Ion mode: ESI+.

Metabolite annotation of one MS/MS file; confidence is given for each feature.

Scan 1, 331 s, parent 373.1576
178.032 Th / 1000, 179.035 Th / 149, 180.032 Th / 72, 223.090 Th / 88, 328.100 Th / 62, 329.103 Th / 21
[M+H]+, C20H24N2O3S, COc1ccc(C2Sc3ccccc3N(CCN(C)C)C(=O)C2O)cc1, Desacetyldiltiazem [level 2].
Peak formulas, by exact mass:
- 328.100 C18H18NO3S+ loss of C2H7N
- 223.090 C11H15N2OS+
- 178.032 C9H8NOS+

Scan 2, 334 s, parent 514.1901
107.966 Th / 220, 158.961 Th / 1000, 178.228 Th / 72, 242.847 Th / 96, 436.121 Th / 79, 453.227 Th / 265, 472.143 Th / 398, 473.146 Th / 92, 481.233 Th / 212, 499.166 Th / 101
No annotation.

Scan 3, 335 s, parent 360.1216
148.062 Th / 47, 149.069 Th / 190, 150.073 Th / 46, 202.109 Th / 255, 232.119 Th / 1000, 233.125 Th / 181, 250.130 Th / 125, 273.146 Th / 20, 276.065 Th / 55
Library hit: Nc1ncnc2c1c(COc1cccc(Cl)c1)nn2C1CCOCC1; C17H18ClN5O2; [M+H]+.
Peak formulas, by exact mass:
- 276.065 C12H11ClN5O+ loss of C5H8O
- 250.130 C11H16N5O2+
- 232.119 C11H14N5O+
- 202.109 C10H12N5+
- 149.069 C6H7N5+•
- 148.062 C6H6N5+

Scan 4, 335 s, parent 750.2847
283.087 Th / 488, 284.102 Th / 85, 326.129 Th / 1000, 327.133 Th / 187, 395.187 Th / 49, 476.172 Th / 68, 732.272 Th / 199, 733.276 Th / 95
Formula C36H42F3N3O11 ([M+H]+), rings plus double bonds: 16. No structure assigned.
Peak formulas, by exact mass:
- 732.272 C36H41F3N3O10+ loss of H2O

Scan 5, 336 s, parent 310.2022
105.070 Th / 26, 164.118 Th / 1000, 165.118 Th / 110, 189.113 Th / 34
The ion is C18H24N5+. Confidence 0.93.
Peak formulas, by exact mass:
- 164.118 C9H14N3+

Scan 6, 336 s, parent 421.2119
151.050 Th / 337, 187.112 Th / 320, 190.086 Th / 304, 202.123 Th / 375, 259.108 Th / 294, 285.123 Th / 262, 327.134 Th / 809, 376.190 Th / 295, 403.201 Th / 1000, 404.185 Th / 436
The ion is C25H29N2O4+. Confidence 0.91.
Peak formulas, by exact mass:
- 404.185 C25H26NO4+ loss of NH3
- 403.201 C25H27N2O3+ loss of H2O
- 376.190 C24H26NO3+ loss of CH3NO
- 327.134 C18H19N2O4+ loss of C7H10
- 285.123 C16H17N2O3+
- 259.108 C14H15N2O3+
- 202.123 C13H16NO+
- 190.086 C11H12NO2+
- 187.112 C13H15O+
- 151.050 C7H7N2O2+

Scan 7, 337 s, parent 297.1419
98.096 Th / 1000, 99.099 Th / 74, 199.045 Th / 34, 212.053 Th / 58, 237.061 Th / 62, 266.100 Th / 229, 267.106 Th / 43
C18H21N2S+; most likely C18H20N2S as [M+H]+. No structure assigned. Class: Benzothiazines. Confidence 1.00.
Structure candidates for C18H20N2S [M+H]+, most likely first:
- Methdilazine, CN1CCC(CN2c3ccccc3Sc3ccccc32)C1: 35%
- none of these: 65%
Peak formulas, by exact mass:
- 266.100 C17H16NS+ loss of CH5N
- 212.053 C13H10NS+ loss of C5H11N
- 98.096 C6H12N+

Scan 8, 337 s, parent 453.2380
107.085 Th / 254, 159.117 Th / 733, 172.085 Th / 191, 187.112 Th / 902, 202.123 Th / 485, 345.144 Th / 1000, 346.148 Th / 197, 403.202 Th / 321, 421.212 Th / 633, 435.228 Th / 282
The ion is C26H33N2O5+. Confidence 0.93.
Peak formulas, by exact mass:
- 435.228 C26H31N2O4+ loss of H2O
- 421.212 C25H29N2O4+ loss of CH4O
- 403.202 C25H27N2O3+ loss of CH6O2
- 345.144 C18H21N2O5+
- 202.123 C13H16NO+
- 187.112 C13H15O+
- 159.117 C12H15+
- 107.085 C8H11+

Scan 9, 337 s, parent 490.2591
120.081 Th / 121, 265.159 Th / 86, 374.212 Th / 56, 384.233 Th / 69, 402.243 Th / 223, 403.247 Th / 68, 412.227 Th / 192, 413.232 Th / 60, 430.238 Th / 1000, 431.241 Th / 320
The ion is C30H36NO5+. Confidence 0.98.
Peak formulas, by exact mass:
- 430.238 C28H32NO3+ loss of C2H4O2
- 412.227 C28H30NO2+ loss of C2H6O3
- 402.243 C27H32NO2+ loss of C3H4O3
- 384.233 C27H30NO+
- 265.159 C19H21O+
- 120.081 C8H10N+

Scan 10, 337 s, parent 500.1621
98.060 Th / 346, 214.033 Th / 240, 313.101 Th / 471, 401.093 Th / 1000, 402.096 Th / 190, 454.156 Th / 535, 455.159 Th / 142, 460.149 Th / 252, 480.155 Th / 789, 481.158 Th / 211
PFI-2, O=C(C(Cc1cccc(C(F)(F)F)c1)NS(=O)(=O)c1cc(F)c2c(c1)CCNC2)N1CCCC1; C23H25F4N3O3S, [M+H]+. No standard was run. Confidence 0.99.
Structure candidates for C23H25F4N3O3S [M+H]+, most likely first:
- PFI-2, O=C(C(Cc1cccc(C(F)(F)F)c1)NS(=O)(=O)c1cc(F)c2c(c1)CCNC2)N1CCCC1: 99%
- none of these: 1%
Peak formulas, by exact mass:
- 480.155 C23H25F3N3O3S+ loss of HF
- 454.156 C22H24F4N3OS+ loss of CH2O2
- 313.101 C14H18FN2O3S+
- 98.060 C5H8NO+

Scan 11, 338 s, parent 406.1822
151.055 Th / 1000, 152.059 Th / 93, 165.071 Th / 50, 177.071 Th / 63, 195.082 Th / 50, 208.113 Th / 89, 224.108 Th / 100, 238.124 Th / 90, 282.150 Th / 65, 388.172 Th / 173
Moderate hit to Nebivolol, OC(CNCC(O)C1CCc2cc(F)ccc2O1)C1CCc2cc(F)ccc2O1; C22H25F2NO4 as [M+H]+. The formula is firmer than the structure.
Peak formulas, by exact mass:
- 388.172 C22H24F2NO3+ loss of H2O

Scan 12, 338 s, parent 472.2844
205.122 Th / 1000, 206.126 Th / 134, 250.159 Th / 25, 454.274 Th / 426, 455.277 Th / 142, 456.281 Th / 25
C31H38NO3+; most likely C31H37NO3 as [M+H]+. No structure assigned. Confidence 0.93.
Peak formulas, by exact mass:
- 454.274 C31H36NO2+ loss of H2O
- 205.122 C13H17O2+

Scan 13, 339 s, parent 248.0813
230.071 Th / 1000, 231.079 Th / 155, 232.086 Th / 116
11-nitroso-10H-indeno[1,2-b]quinoxaline, O=Nc1c2[nH]c3ccccc3nc-2c2ccccc12; C15H9N3O, [M+H]+. No standard was run. Class: Diazanaphthalenes. Confidence 0.90.
Structure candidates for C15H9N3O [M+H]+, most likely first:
- 11-nitroso-10H-indeno[1,2-b]quinoxaline, O=Nc1c2[nH]c3ccccc3nc-2c2ccccc12: 90%
- none of these: 10%
Peak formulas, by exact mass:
- 231.079 C15H9N3+•
- 230.071 C15H8N3+ loss of H2O

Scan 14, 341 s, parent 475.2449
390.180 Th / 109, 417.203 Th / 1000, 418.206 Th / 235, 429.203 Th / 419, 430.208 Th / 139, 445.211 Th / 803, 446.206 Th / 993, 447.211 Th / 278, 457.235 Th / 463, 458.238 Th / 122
XMD8-92, CCOc1cc(N2CCC(O)CC2)ccc1Nc1ncc2c(n1)N(C)c1ccccc1C(=O)N2C; C26H30N6O3, [M+H]+. No standard was run. Confidence 0.98.
Structure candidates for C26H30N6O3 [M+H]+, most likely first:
- XMD8-92, CCOc1cc(N2CCC(O)CC2)ccc1Nc1ncc2c(n1)N(C)c1ccccc1C(=O)N2C: 98%
- none of these: 2%
Peak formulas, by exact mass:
- 457.235 C26H29N6O2+ loss of H2O
- 446.206 C24H26N6O3+•
- 445.211 C25H27N5O3+•
- 429.203 C24H25N6O2+ loss of C2H6O
- 417.203 C23H25N6O2+ loss of C3H6O
- 390.180 C23H24N3O3+ loss of C3H7N3

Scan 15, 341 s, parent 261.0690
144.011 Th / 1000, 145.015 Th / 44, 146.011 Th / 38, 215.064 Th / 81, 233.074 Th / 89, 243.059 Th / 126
C13H13N2O2S+; most likely C13H12N2O2S as [M+H]+. No structure assigned. Class: Benzene and substituted derivatives. Confidence 0.90.
Peak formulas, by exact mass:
- 243.059 C13H11N2OS+ loss of H2O
- 233.074 C12H13N2OS+ loss of CO
- 215.064 C12H11N2S+ loss of CH2O2
- 144.011 C5H6NO2S+

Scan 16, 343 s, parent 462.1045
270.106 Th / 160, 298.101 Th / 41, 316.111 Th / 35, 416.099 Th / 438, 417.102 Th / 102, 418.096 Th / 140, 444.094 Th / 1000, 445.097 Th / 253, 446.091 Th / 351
O=C(O)C1(Cc2cccc(Nc3nccs3)n2)CCC(Oc2cccc(Cl)c2F)CC1; C22H21ClFN3O3S, [M+H]+. No standard was run. Confidence 1.00.
Structure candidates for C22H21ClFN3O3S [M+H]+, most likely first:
- O=C(O)C1(Cc2cccc(Nc3nccs3)n2)CCC(Oc2cccc(Cl)c2F)CC1: 100%
- none of these: 0%
Peak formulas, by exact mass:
- 444.094 C22H20ClFN3O2S+ loss of H2O
- 416.099 C21H20ClFN3OS+ loss of CH2O2

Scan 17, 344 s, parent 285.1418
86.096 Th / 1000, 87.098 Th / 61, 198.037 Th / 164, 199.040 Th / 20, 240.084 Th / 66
Promethazine, CC(CN1c2ccccc2Sc2ccccc21)N(C)C; C17H20N2S, [M+H]+. No standard was run. Confidence 0.93.
Structure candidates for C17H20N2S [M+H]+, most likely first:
- Promethazine, CC(CN1c2ccccc2Sc2ccccc21)N(C)C: 93%
- Isopromethazine, CC(CN(C)C)N1c2ccccc2Sc2ccccc21: 3%
- none of these: 4%
Peak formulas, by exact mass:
- 240.084 C15H14NS+ loss of C2H7N
- 198.037 C12H8NS+ loss of C5H13N
- 86.096 C5H12N+

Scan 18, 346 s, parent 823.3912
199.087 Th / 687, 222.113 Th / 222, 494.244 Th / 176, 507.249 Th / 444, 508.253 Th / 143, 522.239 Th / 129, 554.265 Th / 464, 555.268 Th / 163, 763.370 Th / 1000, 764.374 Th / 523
C46H55N4O10+; most likely C46H54N4O10 as [M+H]+. No structure assigned. Confidence 0.97.
Structure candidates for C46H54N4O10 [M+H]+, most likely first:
- CCC1=CN(C=O)CCc2c([nH]c3ccccc23)C(C(=O)OC)(c2cc3c(cc2OC)N(C)C2C(O)(C(=O)OC)C(OC(C)=O)C4(CC)C=CCN5CCC32C54)CC(=O)C1: 16%
- CCC1(O)CC2CC(C(=O)OC)(c3cc4c(cc3OC)N(C=O)C3C(O)(C(=O)OC)C(OC(C)=O)C5(CC)C=CCN6CCC43C65)n3c4c(c5ccccc53)CCN(C1)C42: 8%
- CCC12CN3CCc4c([nH]c5ccccc45)C(C(=O)OC)(c4cc5c(cc4OC)N(C)C4C(O)(C(=O)OC)C(OC(C)=O)C6(CC)C=CCN7CCC54C76)CC(C3=O)C1O2: 8%
- CCC1=CN(C=O)CCc2c([nH]c3ccccc23)C(C(=O)OC)(c2cc3c(cc2OC)N(C)C2C(O)(OC(C)=O)C(OC(C)=O)C4(CC)C=CCN5CCC32C54)CC(=O)C1: 4%
- none of these: 64%
Peak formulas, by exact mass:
- 763.370 C44H51N4O8+ loss of C2H4O2
- 554.265 C33H36N3O5+
- 522.239 C32H32N3O4+
- 507.249 C29H35N2O6+
- 494.244 C31H32N3O3+
- 222.113 C12H16NO3+
- 199.087 C12H11N2O+

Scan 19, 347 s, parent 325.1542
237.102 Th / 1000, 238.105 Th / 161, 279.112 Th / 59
C19H21N2O3+; most likely C19H20N2O3 as [M+H]+. No structure assigned. Confidence 0.99.
Structure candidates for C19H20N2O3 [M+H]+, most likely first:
- CCOC(=O)CCc1c(C)c[nH]c1C=C1C(=O)Nc2ccccc21: 13%
- CCOC(=O)CCc1c[nH]c(C=C2C(=O)Nc3ccccc32)c1C (in silico): 3%
- none of these: 84%
Peak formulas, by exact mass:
- 279.112 C17H15N2O2+ loss of C2H6O
- 237.102 C15H13N2O+ loss of C4H8O2

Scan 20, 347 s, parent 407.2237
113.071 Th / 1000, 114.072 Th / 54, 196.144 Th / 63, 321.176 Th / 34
C24H28FN4O+; most likely C24H27FN4O as [M+H]+. No structure assigned. Confidence 0.94.
Structure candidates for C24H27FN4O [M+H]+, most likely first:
- O=C1NCCN1CCN1CCC(c2cn(-c3ccc(F)cc3)c3ccccc23)CC1: 30%
- O=C1NCCN1CCN1CCC(n2cc(-c3ccc(F)cc3)c3ccccc32)CC1: 19%
- none of these: 51%
Peak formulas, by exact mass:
- 196.144 C10H18N3O+
- 113.071 C5H9N2O+
